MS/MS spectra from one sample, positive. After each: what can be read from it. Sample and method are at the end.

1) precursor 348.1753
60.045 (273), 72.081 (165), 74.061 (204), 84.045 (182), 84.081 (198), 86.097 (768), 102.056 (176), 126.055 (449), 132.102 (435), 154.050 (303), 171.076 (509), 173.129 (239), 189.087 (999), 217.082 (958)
Likely formula C14H25N3O7 ([M+H]+, ion C14H26N3O7+). tR 0.8 min.
Peak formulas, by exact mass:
60.045: C2H6NO+
72.081: C4H10N+
74.061: C3H8NO+
84.045: C4H6NO+
84.081: C5H10N+
86.097: C5H12N+
102.056: C4H8NO2+
126.055: C6H8NO2+
132.102: C6H14NO2+
154.050: C7H8NO3+
171.076: C7H11N2O3+
173.129: C8H17N2O2+
189.087: C7H13N2O4+
217.082: C8H13N2O5+

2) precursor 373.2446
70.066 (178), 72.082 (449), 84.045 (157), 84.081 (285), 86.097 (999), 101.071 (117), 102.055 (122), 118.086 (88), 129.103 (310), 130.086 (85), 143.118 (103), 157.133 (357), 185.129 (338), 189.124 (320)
Likely formula C17H32N4O5 ([M+H]+, ion C17H33N4O5+). Class: Polypeptides. tR 2.0 min.
Peak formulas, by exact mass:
70.066: C4H8N+
72.082: C4H10N+
84.045: C4H6NO+
84.081: C5H10N+
86.097: C5H12N+
101.071: C4H9N2O+
102.055: C4H8NO2+
118.086: C5H12NO2+
129.103: C6H13N2O+
130.086: C6H12NO2+
143.118: C7H15N2O+
157.133: C8H17N2O+
185.129: C9H17N2O2+
189.124: C8H17N2O3+

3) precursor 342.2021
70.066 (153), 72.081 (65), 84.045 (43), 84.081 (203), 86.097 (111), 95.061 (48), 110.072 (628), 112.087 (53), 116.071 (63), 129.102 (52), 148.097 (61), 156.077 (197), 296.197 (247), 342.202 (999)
Ion formula C16H28N3O5+; adduct and structure open. Another ion of the same compound would help confirm this. tR 0.6 min.
Peak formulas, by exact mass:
70.066: C4H8N+
72.081: C4H10N+
84.045: C4H6NO+
84.081: C5H10N+
86.097: C5H12N+
95.061: C5H7N2+
110.072: C5H8N3+
112.087: C5H10N3+
116.071: C5H10NO2+
129.102: C6H13N2O+
148.097: C6H14NO3+
156.077: C6H10N3O2+
296.197: C15H26N3O3+ (CH2O2 lost)
342.202: C16H28N3O5+ precursor

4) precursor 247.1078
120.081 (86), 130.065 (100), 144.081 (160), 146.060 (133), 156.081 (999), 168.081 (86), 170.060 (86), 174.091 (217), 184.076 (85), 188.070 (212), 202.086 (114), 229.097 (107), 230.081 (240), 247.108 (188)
Likely formula C13H14N2O3 ([M+H]+, ion C13H15N2O3+). tR 1.3 min.
Candidates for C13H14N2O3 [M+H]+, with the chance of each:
0.43 O=C(O)C1Cc2c([nH]c3ccccc23)C(CO)N1
0.04 2-amino-5-(1H-indol-3-yl)-4-oxopentanoic acid, NC(CC(=O)Cc1c[nH]c2ccccc12)C(=O)O
0.53 other
Peak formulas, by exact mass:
120.081: C8H10N+
130.065: C9H8N+
144.081: C10H10N+
146.060: C9H8NO+
156.081: C11H10N+ (C2H5NO3 lost)
168.081: C12H10N+ (CH5NO3 lost)
170.060: C11H8NO+ (C2H7NO2 lost)
174.091: C11H12NO+ (C2H3NO2 lost)
184.076: C12H10NO+ (CH5NO2 lost)
188.070: C11H10NO2+ (C2H5NO lost)
202.086: C12H12NO2+ (CH3NO lost)
229.097: C13H13N2O2+ (H2O lost)
230.081: C13H12NO3+ (NH3 lost)
247.108: C13H15N2O3+ precursor

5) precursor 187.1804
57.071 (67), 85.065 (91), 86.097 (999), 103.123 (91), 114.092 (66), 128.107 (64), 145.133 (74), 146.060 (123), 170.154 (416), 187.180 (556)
Likely formula C10H22N2O ([M+H]+, ion C10H23N2O+). tR 0.9 min.
Candidates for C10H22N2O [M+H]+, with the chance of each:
0.06 C5:0 Cadaverine, CCCCC(=O)NCCCCCN (in silico)
0.05 N-(5-aminopentyl)-3-methylbutanamide, CC(C)CC(=O)NCCCCCN (in silico)
0.89 other
Peak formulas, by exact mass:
57.071: C4H9+
85.065: C5H9O+
86.097: C5H12N+
103.123: C5H15N2+ (C5H8O lost)
114.092: C6H12NO+ (C4H11N lost)
128.107: C7H14NO+ (C3H9N lost)
145.133: C7H17N2O+ (C3H6 lost)
170.154: C10H20NO+ (NH3 lost)
187.180: C10H23N2O+ precursor

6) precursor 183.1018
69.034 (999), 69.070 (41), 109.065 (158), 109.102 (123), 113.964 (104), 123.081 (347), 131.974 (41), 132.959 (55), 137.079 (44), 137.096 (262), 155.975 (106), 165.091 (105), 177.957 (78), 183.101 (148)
Ion formula C10H15O3+; adduct and structure open. tR 2.0 min.
Peak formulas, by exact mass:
69.034: C4H5O+
69.070: C5H9+
109.065: C7H9O+ (C3H6O2 lost)
109.102: C8H13+ (C2H2O3 lost)
123.081: C8H11O+ (C2H4O2 lost)
137.096: C9H13O+ (CH2O2 lost)
165.091: C10H13O2+ (H2O lost)
183.101: C10H15O3+ precursor

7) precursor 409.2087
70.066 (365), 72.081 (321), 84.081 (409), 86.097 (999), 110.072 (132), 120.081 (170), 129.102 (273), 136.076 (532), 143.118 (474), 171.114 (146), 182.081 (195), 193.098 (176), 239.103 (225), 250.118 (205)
Likely formula C19H28N4O6 ([M+H]+, ion C19H29N4O6+). Class: Polypeptides. tR 2.2 min.
Peak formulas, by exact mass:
70.066: C4H8N+
72.081: C4H10N+
84.081: C5H10N+
86.097: C5H12N+
110.072: C5H8N3+
120.081: C8H10N+
129.102: C6H13N2O+
136.076: C8H10NO+
143.118: C7H15N2O+
171.114: C8H15N2O2+
182.081: C9H12NO3+
193.098: C10H13N2O2+
239.103: C11H15N2O4+
250.118: C12H16N3O3+

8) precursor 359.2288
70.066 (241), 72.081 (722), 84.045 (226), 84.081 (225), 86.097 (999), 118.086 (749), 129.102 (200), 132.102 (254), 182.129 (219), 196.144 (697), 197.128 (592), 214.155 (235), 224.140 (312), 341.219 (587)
Likely formula C16H30N4O5 ([M+H]+, ion C16H31N4O5+). tR 1.9 min.
Candidates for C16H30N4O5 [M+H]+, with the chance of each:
0.12 Gln-Leu-Val, CC(C)CC(NC(=O)C(N)CCC(N)=O)C(=O)NC(C(=O)O)C(C)C
0.08 Gln-Ile-Val, CCC(C)C(NC(=O)C(N)CCC(N)=O)C(=O)NC(C(=O)O)C(C)C
0.80 other
Peak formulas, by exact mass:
70.066: C4H8N+
72.081: C4H10N+
84.045: C4H6NO+
84.081: C5H10N+
86.097: C5H12N+
118.086: C5H12NO2+
129.102: C6H13N2O+
132.102: C6H14NO2+
182.129: C9H16N3O+
196.144: C10H18N3O+
197.128: C10H17N2O2+
214.155: C10H20N3O2+
224.140: C11H18N3O2+
341.219: C16H29N4O4+ (H2O lost)

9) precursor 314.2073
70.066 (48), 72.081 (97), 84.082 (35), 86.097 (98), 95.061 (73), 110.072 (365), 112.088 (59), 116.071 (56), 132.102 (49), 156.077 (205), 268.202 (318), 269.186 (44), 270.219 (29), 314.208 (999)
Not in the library, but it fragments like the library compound (CCCCCCCCC(=O)NC(Cc1c[nH]cn1)C(=O)O) offset by +18.0106 = +H2O. That gives C15H28N3O4+. Reads as water added: a hydrated form, or a less dehydrated ion of the same compound. Treat the relationship as a lead only. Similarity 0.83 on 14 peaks. tR 1.0 min.
Peak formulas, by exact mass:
70.066: C4H8N+
72.081: C4H10N+
84.082: C5H10N+
86.097: C5H12N+
95.061: C5H7N2+
110.072: C5H8N3+
112.088: C5H10N3+
116.071: C5H10NO2+
156.077: C6H10N3O2+
268.202: C14H26N3O2+ (CH2O2 lost)
269.186: C14H25N2O3+ (CH3NO lost)
314.208: C15H28N3O4+ precursor

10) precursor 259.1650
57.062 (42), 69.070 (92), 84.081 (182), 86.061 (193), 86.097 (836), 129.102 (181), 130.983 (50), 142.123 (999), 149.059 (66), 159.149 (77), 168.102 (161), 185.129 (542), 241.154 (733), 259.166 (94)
Likely formula C12H22N2O4 ([M+H]+, ion C12H23N2O4+). Class: Carboxylic acids and derivatives. tR 1.5 min.
Candidates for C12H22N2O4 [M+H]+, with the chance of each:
0.22 CCC(=O)NCCCCCNC(=O)CCC(=O)O (in silico)
0.78 other
Peak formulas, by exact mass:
69.070: C5H9+
84.081: C5H10N+
86.061: C4H8NO+
86.097: C5H12N+
129.102: C6H13N2O+
142.123: C8H16NO+
149.059: C9H9O2+
159.149: C8H19N2O+
168.102: C9H14NO2+ (C3H9NO2 lost)
185.129: C9H17N2O2+ (C3H6O2 lost)
241.154: C12H21N2O3+ (H2O lost)
259.166: C12H23N2O4+ precursor

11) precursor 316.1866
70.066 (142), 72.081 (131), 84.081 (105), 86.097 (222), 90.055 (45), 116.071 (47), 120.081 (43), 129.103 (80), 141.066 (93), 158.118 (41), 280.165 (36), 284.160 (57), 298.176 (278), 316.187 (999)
Ion formula C14H26N3O5+; adduct and structure open. tR 2.2 min.
Peak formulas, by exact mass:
70.066: C4H8N+
72.081: C4H10N+
84.081: C5H10N+
86.097: C5H12N+
90.055: C3H8NO2+
116.071: C5H10NO2+
120.081: C8H10N+
129.103: C6H13N2O+
141.066: C6H9N2O2+
158.118: C8H16NO2+
280.165: C14H22N3O3+ (2 H2O lost)
284.160: C13H22N3O4+ (CH4O lost)
298.176: C14H24N3O4+ (H2O lost)
316.187: C14H26N3O5+ precursor

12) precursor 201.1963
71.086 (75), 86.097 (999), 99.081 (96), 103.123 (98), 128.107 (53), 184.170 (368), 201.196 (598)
[M+H]+ of C11H24N2O; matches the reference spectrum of O=C(CCCCC)NCCCCCN. Stereochemistry is not determined. tR 2.2 min.
Peak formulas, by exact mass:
71.086: C5H11+ from *CCCCC
86.097: C5H12N+ from *CCCCCN
99.081: C6H11O+ from *C(=O)CCCCC
103.123: C5H15N2+ from *NCCCCCN
128.107: C7H14NO+ from *CNC(=O)CCCCC
184.170: C11H22NO+ (NH3 lost)
201.196: C11H25N2O+ precursor

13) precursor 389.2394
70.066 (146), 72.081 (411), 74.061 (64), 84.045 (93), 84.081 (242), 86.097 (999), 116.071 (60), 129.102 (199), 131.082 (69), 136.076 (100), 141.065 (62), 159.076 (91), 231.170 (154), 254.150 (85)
Likely formula C17H32N4O6 ([M+H]+, ion C17H33N4O6+). Class: Polypeptides. tR 2.1 min.
Peak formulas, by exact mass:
70.066: C4H8N+
72.081: C4H10N+
74.061: C3H8NO+
84.045: C4H6NO+
84.081: C5H10N+
86.097: C5H12N+
116.071: C5H10NO2+
129.102: C6H13N2O+
131.082: C5H11N2O2+
136.076: C8H10NO+
141.065: C6H9N2O2+
159.076: C6H11N2O3+
231.170: C11H23N2O3+
254.150: C12H20N3O3+

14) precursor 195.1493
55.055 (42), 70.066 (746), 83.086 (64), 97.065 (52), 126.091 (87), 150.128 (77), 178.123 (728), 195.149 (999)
Ion formula C11H19N2O+; adduct and structure open. tR 1.2 min.
Peak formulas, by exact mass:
55.055: C4H7+
70.066: C4H8N+
83.086: C6H11+
97.065: C6H9O+ (C5H10N2 lost)
126.091: C7H12NO+ (C4H7N lost)
150.128: C10H16N+ (CH3NO lost)
178.123: C11H16NO+ (NH3 lost)
195.149: C11H19N2O+ precursor

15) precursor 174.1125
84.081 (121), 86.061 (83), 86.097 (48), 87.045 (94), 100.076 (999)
Likely formula C8H15NO3 ([M+H]+, ion C8H16NO3+). tR 0.8 min.
Peak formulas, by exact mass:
84.081: C5H10N+ (C3H6O3 lost)
86.061: C4H8NO+ (C4H8O2 lost)
86.097: C5H12N+ (C3H4O3 lost)
87.045: C4H7O2+ (C4H9NO lost)
100.076: C5H10NO+ (C3H6O2 lost)

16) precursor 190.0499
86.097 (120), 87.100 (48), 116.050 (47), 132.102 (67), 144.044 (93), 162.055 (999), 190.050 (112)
Likely formula C10H7NO3 ([M+H]+, ion C10H8NO3+). Class: Quinolines and derivatives. tR 0.7 min.
Candidates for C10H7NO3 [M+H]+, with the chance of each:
0.30 Kynurenic acid, O=C(O)c1cc(=O)c2ccccc2[nH]1
0.09 8-hydroxy-2-quinolinecarboxylic acid, O=C(O)c1ccc2cccc(O)c2n1
0.61 other
Peak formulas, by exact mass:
116.050: C8H6N+ (C2H2O3 lost)
144.044: C9H6NO+ (CH2O2 lost)
162.055: C9H8NO2+ (CO lost)
190.050: C10H8NO3+ precursor

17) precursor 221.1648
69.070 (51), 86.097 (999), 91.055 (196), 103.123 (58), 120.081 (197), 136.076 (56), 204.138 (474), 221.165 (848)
Likely formula C13H20N2O ([M+H]+, ion C13H21N2O+). Class: Benzene and substituted derivatives. tR 1.4 min.
Candidates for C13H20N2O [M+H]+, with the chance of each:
0.23 N-(5-aminopentyl)-2-phenylacetamide, NCCCCCNC(=O)Cc1ccccc1 (in silico)
0.77 other
Peak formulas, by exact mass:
69.070: C5H9+
86.097: C5H12N+
91.055: C7H7+
103.123: C5H15N2+
120.081: C8H10N+
136.076: C8H10NO+ (C5H11N lost)
204.138: C13H18NO+ (NH3 lost)
221.165: C13H21N2O+ precursor

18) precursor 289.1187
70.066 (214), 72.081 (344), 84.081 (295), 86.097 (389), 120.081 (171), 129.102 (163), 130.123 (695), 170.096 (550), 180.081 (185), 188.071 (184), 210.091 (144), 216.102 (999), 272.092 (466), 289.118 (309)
Likely formula C15H16N2O4 ([M+H]+, ion C15H17N2O4+). tR 2.2 min.
Candidates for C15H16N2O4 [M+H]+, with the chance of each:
0.27 O=C(O)CCC1NC(C(=O)O)Cc2c1[nH]c1ccccc21
0.73 other
Peak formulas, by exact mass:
70.066: C4H8N+
72.081: C4H10N+
84.081: C5H10N+
86.097: C5H12N+
120.081: C8H10N+
170.096: C12H12N+
180.081: C13H10N+
188.071: C11H10NO2+
210.091: C14H12NO+ (CH5NO3 lost)
216.102: C13H14NO2+ (C2H3NO2 lost)
272.092: C15H14NO4+ (NH3 lost)
289.118: C15H17N2O4+ precursor

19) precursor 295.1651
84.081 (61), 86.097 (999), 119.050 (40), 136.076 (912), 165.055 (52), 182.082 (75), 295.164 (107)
[M+H]+ of C15H22N2O4. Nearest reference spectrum Ile-Tyr, c1cc(CC(NC(=O)C(N)C(C)CC)C(=O)O)ccc1O; the fit is partial, so an isomer is as likely. Compound class: Organic acids and derivatives > Carboxylic acids and derivatives. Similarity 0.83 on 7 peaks. tR 1.9 min.
Peak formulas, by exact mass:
84.081: C5H10N+
86.097: C5H12N+
119.050: C8H7O+
136.076: C8H10NO+
165.055: C9H9O3+
182.082: C9H12NO3+
295.164: C15H23N2O4+ precursor

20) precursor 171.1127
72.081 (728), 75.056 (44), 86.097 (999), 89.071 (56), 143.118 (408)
Ion formula C8H15N2O2+; adduct and structure open. Class: Carboxylic acids and derivatives. tR 2.0 min.
Peak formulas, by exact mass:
72.081: C4H10N+ (C4H5NO2 lost)
75.056: C2H7N2O+ (C6H8O lost)
86.097: C5H12N+ (C3H3NO2 lost)
89.071: C3H9N2O+ (C5H6O lost)
143.118: C7H15N2O+ (CO lost)

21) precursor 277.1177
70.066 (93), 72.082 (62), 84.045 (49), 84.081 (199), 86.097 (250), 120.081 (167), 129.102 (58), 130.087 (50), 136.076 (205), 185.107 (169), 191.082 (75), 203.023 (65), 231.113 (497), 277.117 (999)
Tentative composition C14H17N2O4+. tR 0.7 min.
Peak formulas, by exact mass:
70.066: C4H8N+
72.082: C4H10N+
84.045: C4H6NO+
84.081: C5H10N+
86.097: C5H12N+
120.081: C8H10N+
129.102: C6H13N2O+
130.087: C6H12NO2+
136.076: C8H10NO+
185.107: C12H13N2+ (C2H4O4 lost)
191.082: C10H11N2O2+ (C4H6O2 lost)
231.113: C13H15N2O2+ (CH2O2 lost)
277.117: C14H17N2O4+ precursor

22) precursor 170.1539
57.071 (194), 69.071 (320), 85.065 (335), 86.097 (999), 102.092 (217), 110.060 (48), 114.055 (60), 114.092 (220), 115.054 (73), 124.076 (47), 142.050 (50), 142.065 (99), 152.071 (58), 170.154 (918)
Ion formula C10H20NO+; adduct and structure open. tR 0.9 min.
Candidates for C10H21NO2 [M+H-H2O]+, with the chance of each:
0.17 N-(4-hydroxypentyl)pentanamide, CCCCC(=O)NCCCC(C)O
0.04 N-(3-hydroxypentyl)pentanamide, CCCCC(=O)NCCC(O)CC
0.79 other
Peak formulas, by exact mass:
57.071: C4H9+
69.071: C5H9+
85.065: C5H9O+ (C5H11N lost)
86.097: C5H12N+ (C5H8O lost)
102.092: C5H12NO+ (C5H8 lost)
114.092: C6H12NO+ (C4H8 lost)
170.154: C10H20NO+ precursor

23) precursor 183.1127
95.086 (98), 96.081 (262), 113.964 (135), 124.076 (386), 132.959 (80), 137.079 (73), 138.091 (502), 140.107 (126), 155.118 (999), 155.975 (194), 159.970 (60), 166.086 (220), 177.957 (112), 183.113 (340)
Likely formula C9H14N2O2 ([M+H]+, ion C9H15N2O2+). tR 1.0 min.
Candidates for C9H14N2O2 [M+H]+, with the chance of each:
0.29 2,8-diazaspiro[5.5]undecane-1,7-dione, O=C1NCCCC12CCCNC2=O
0.09 N-[(2E,4Z)-5-formamido-2-methylpenta-2,4-dienyl]acetamide, CC(=O)NCC(C)=CC=CNC=O
0.06 1,2,4-trimethyl-2,5-diazabicyclo[2.2.2]octane-3,6-dione, CN1C(=O)C2(C)CCC1(C)C(=O)N2
0.56 other
Peak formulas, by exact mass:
95.086: C7H11+ (C2H4N2O2 lost)
96.081: C6H10N+ (C3H5NO2 lost)
124.076: C7H10NO+ (C2H5NO lost)
138.091: C8H12NO+ (CH3NO lost)
140.107: C8H14NO+ (HNCO lost)
155.118: C8H15N2O+ (CO lost)
166.086: C9H12NO2+ (NH3 lost)
183.113: C9H15N2O2+ precursor

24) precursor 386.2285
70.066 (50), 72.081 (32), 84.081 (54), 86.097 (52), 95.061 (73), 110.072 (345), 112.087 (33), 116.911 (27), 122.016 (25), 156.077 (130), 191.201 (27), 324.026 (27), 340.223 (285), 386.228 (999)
Tentative composition C18H32N3O6+. Class: Carboxylic acids and derivatives. tR 1.4 min.
Peak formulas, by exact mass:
70.066: C4H8N+
72.081: C4H10N+
84.081: C5H10N+
86.097: C5H12N+
95.061: C5H7N2+
110.072: C5H8N3+
112.087: C5H10N3+
156.077: C6H10N3O2+
340.223: C17H30N3O4+ (CH2O2 lost)
386.228: C18H32N3O6+ precursor

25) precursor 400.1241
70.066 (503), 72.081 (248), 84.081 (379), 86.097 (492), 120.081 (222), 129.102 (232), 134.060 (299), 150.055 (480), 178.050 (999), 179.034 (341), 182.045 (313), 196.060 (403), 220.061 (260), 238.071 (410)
Ion formula C17H22NO10+; adduct and structure open. tR 2.2 min.
Peak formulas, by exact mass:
70.066: C4H8N+
72.081: C4H10N+
84.081: C5H10N+
86.097: C5H12N+
120.081: C8H10N+
134.060: C8H8NO+
150.055: C8H8NO2+
178.050: C9H8NO3+
179.034: C9H7O4+
182.045: C8H8NO4+
196.060: C9H10NO4+
220.061: C11H10NO4+
238.071: C11H12NO5+

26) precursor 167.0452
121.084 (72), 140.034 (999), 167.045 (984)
Likely formula C7H6N2O3 ([M+H]+, ion C7H7N2O3+). Class: Pyridines and derivatives. tR 0.6 min.
Candidates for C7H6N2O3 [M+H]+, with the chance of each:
0.14 6-carbamoylpyridine-2-carboxylic acid, NC(=O)c1cccc(C(=O)O)n1
0.05 2-carbamoylpyridine-4-carboxylic acid, NC(=O)c1cc(C(=O)O)ccn1
0.81 other
Peak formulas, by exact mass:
140.034: C6H6NO3+ (HCN lost)
167.045: C7H7N2O3+ precursor

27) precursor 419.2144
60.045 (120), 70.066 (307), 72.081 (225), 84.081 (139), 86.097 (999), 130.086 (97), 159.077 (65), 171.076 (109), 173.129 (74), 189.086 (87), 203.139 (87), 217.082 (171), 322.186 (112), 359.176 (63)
Likely formula C17H30N4O8 ([M+H]+, ion C17H31N4O8+). tR 0.7 min.
Peak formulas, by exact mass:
60.045: C2H6NO+
70.066: C4H8N+
72.081: C4H10N+
84.081: C5H10N+
86.097: C5H12N+
130.086: C6H12NO2+
159.077: C6H11N2O3+
171.076: C7H11N2O3+
173.129: C8H17N2O2+
203.139: C9H19N2O3+
217.082: C8H13N2O5+
322.186: C14H28NO7+ (C3H3N3O lost)

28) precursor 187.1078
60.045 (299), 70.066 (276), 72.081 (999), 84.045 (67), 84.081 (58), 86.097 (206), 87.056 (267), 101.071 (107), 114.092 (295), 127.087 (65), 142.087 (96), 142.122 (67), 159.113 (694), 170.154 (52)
Ion formula C8H15N2O3+; adduct and structure open. Class: Carboxylic acids and derivatives. tR 2.0 min.
Candidates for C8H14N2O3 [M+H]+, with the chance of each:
0.33 3-(hydroxymethyl)-6-propan-2-ylpiperazine-2,5-dione, CC(C)C1NC(=O)C(CO)NC1=O
0.67 other
Peak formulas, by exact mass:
60.045: C2H6NO+
70.066: C4H8N+
72.081: C4H10N+
84.045: C4H6NO+
84.081: C5H10N+
86.097: C5H12N+
87.056: C3H7N2O+
101.071: C4H9N2O+ (C4H6O2 lost)
114.092: C6H12NO+ (C2H3NO2 lost)
127.087: C6H11N2O+ (C2H4O2 lost)
142.087: C7H12NO2+ (CH3NO lost)
159.113: C7H15N2O2+ (CO lost)

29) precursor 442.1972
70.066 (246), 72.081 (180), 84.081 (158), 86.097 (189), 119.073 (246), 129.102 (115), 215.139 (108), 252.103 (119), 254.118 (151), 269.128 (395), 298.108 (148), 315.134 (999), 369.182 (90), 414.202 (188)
Likely formula C23H27N3O6 ([M+H]+, ion C23H28N3O6+). Class: Carboxylic acids and derivatives. tR 2.2 min.
Candidates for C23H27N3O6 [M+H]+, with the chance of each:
0.17 CC(C)C1NC(=O)C(N)Cc2ccc(O)c(c2)Oc2ccc(cc2)CC(C(=O)O)NC1=O (in silico)
0.83 other
Peak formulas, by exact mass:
70.066: C4H8N+
72.081: C4H10N+
84.081: C5H10N+
86.097: C5H12N+
119.073: C8H9N+•
129.102: C6H13N2O+
215.139: C10H19N2O3+
252.103: C16H14NO2+
254.118: C16H16NO2+
269.128: C16H17N2O2+
298.108: C17H16NO4+
315.134: C17H19N2O4+
369.182: C21H25N2O4+ (C2H3NO2 lost)
414.202: C22H28N3O5+ (CO lost)

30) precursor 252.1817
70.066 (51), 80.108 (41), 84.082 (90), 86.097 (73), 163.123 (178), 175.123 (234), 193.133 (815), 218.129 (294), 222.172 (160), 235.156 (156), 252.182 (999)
Tentative composition C12H22N5O+. tR 0.9 min.
Candidates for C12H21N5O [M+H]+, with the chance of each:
0.26 Arglecin, CC(C)Cc1ncc(CCCNC(=N)N)[nH]c1=O
0.13 CC(C)C1C(=O)C(CCCNC(=N)N)=NC=C1N
0.61 other
Peak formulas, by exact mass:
70.066: C4H8N+
84.082: C5H10N+
86.097: C5H12N+
163.123: C10H15N2+ (C2H7N3O lost)
175.123: C11H15N2+ (CH7N3O lost)
193.133: C11H17N2O+ (CH5N3 lost)
222.172: C11H20N5+ (CH2O lost)
235.156: C12H19N4O+ (NH3 lost)
252.182: C12H22N5O+ precursor

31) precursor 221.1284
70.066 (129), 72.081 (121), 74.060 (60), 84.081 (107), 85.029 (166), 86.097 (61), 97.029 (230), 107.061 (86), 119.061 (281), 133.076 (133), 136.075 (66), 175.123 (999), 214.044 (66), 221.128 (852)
Likely formula C12H16N2O2 ([M+H]+, ion C12H17N2O2+). tR 2.1 min.
Peak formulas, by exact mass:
70.066: C4H8N+
72.081: C4H10N+
74.060: C3H8NO+
84.081: C5H10N+
85.029: C4H5O2+
86.097: C5H12N+
97.029: C5H5O2+
107.061: C6H7N2+
119.061: C7H7N2+
133.076: C8H9N2+ (C4H8O2 lost)
136.075: C8H10NO+ (C4H7NO lost)
175.123: C11H15N2+ (CH2O2 lost)
221.128: C12H17N2O2+ precursor

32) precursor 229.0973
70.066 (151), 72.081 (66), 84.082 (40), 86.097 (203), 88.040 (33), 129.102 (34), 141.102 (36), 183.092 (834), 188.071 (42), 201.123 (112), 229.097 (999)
Tentative composition C13H13N2O2+. tR 2.1 min.
Peak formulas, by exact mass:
70.066: C4H8N+
88.040: C3H6NO2+
183.092: C12H11N2+ (CH2O2 lost)
188.071: C11H10NO2+ (C2H3N lost)
229.097: C13H13N2O2+ precursor

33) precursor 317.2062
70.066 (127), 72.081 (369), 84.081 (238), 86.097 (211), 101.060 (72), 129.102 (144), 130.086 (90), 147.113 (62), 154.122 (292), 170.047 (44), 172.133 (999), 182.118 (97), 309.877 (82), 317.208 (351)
Likely formula C15H28N2O5 ([M+H]+, ion C15H29N2O5+). Class: Carboxylic acids and derivatives. tR 1.1 min.
Candidates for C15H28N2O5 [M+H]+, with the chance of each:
0.12 CCC(O)CC(=O)NC(C(=O)NC(C(=O)O)C(C)C)C(C)C (in silico)
0.88 other
Peak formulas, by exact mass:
70.066: C4H8N+
72.081: C4H10N+
84.081: C5H10N+
86.097: C5H12N+
101.060: C5H9O2+
129.102: C6H13N2O+
130.086: C6H12NO2+
147.113: C6H15N2O2+
154.122: C9H16NO+
172.133: C9H18NO2+
182.118: C10H16NO2+
317.208: C15H29N2O5+ precursor

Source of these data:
Organism or sample type: Homo sapiens
Instrument: Q Exactive
Method: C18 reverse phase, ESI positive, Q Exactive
Treatment: anti-inflammatory diet
Extract: methanol-water (1:1)
Material: feces
Time: visit T3
Clinical group: rheumatoid arthritis
Dataset: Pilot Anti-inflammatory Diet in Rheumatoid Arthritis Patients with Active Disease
